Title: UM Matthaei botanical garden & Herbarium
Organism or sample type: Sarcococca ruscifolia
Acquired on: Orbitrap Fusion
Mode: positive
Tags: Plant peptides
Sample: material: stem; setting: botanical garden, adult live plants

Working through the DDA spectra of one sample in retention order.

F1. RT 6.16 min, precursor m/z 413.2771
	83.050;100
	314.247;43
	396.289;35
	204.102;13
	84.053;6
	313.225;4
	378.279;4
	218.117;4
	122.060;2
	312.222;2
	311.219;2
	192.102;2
No confident match or formula.

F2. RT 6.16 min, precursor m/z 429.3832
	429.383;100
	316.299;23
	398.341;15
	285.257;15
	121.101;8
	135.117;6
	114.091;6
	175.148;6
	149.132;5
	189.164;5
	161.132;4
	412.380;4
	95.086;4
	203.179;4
Ion C28H49N2O+, likely [M+H]+ of C28H48N2O; structure open. Likely class: Steroids and steroid derivatives. Confidence 0.99.
Peak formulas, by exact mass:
- 95.086: C7H11+
- 114.091: C6H12NO+
- 121.101: C9H13+
- 135.117: C10H15+
- 149.132: C11H17+
- 161.132: C12H17+
- 175.148: C13H19+
- 189.164: C14H21+
- 203.179: C15H23+
- 285.257: C21H33+
- 316.299: C22H38N+
- 398.341: C27H44NO+ (CH5N lost)
- 412.380: C28H48N2+•
- 429.383: C28H49N2O+ precursor
Structure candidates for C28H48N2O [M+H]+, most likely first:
- CNC(C)C1CCC2C3CCC4CC(N(C)C(=O)C=C(C)C)CCC4(C)C3CCC12C (in silico) (0.11)
- something else (0.89)

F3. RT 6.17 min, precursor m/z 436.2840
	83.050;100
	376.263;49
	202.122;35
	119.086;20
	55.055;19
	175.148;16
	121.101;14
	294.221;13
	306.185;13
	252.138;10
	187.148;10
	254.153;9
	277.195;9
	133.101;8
Composition C28H38NO3+; not identified further. Confidence 0.99.
Peak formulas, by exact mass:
- 55.055: C4H7+
- 83.050: C5H7O+
- 119.086: C9H11+
- 121.101: C9H13+
- 133.101: C10H13+
- 175.148: C13H19+
- 187.148: C14H19+
- 202.122: C13H16NO+
- 252.138: C17H18NO+
- 254.153: C17H20NO+
- 277.195: C21H25+
- 294.221: C21H28N+
- 306.185: C21H24NO+
- 376.263: C26H34NO+ (C2H4O2 lost)

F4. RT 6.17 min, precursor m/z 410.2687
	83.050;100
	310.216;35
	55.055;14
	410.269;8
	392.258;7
Composition C26H36NO3+; not identified further. Confidence 0.98.
Peak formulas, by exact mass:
- 55.055: C4H7+
- 83.050: C5H7O+
- 310.216: C21H28NO+
- 392.258: C26H34NO2+ (H2O lost)
- 410.269: C26H36NO3+ precursor

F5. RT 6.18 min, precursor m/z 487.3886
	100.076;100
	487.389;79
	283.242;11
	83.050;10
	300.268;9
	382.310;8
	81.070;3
Composition C30H51N2O3+; not identified further. Confidence 1.00.
Peak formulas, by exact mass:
- 83.050: C5H7O+
- 100.076: C5H10NO+
- 283.242: C21H31+
- 300.268: C21H34N+
- 382.310: C26H40NO+
- 487.389: C30H51N2O3+ precursor

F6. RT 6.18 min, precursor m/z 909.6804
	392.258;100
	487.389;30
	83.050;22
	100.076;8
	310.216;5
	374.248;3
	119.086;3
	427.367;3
Not annotated.

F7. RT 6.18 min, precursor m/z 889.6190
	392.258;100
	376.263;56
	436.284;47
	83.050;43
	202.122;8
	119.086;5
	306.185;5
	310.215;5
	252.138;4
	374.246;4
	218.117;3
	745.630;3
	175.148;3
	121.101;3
No annotation.

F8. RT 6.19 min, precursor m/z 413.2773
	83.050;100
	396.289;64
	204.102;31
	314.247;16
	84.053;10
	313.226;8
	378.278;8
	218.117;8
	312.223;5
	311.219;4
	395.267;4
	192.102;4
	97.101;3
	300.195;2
No confident match or formula.

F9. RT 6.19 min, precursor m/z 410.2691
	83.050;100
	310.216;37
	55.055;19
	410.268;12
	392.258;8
Composition C26H36NO3+; not identified further. Confidence 0.98.
Peak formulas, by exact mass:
- 55.055: C4H7+
- 83.050: C5H7O+
- 310.216: C21H28NO+
- 392.258: C26H34NO2+ (H2O lost)
- 410.268: C26H36NO3+ precursor

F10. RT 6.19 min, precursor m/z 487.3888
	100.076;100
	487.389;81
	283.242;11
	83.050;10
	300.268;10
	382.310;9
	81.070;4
Composition C30H51N2O3+; not identified further. Likely class: Steroids and steroid derivatives. Confidence 1.00.
Peak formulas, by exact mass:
- 81.070: C6H9+
- 83.050: C5H7O+
- 100.076: C5H10NO+
- 283.242: C21H31+
- 300.268: C21H34N+
- 382.310: C26H40NO+
- 487.389: C30H51N2O3+ precursor

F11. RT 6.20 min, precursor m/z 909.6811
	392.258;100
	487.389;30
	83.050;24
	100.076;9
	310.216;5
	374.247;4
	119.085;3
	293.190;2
No confident match or formula.

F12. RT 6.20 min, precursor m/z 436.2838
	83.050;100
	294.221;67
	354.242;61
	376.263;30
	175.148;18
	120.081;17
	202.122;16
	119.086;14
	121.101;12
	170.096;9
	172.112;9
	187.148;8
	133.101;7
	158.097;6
Composition C28H38NO3+; not identified further. Confidence 0.99.
Peak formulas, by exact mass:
- 83.050: C5H7O+
- 119.086: C9H11+
- 120.081: C8H10N+
- 121.101: C9H13+
- 133.101: C10H13+
- 158.097: C11H12N+
- 170.096: C12H12N+
- 172.112: C12H14N+
- 175.148: C13H19+
- 187.148: C14H19+
- 202.122: C13H16NO+
- 294.221: C21H28N+
- 354.242: C23H32NO2+ (C5H6O lost)
- 376.263: C26H34NO+ (C2H4O2 lost)
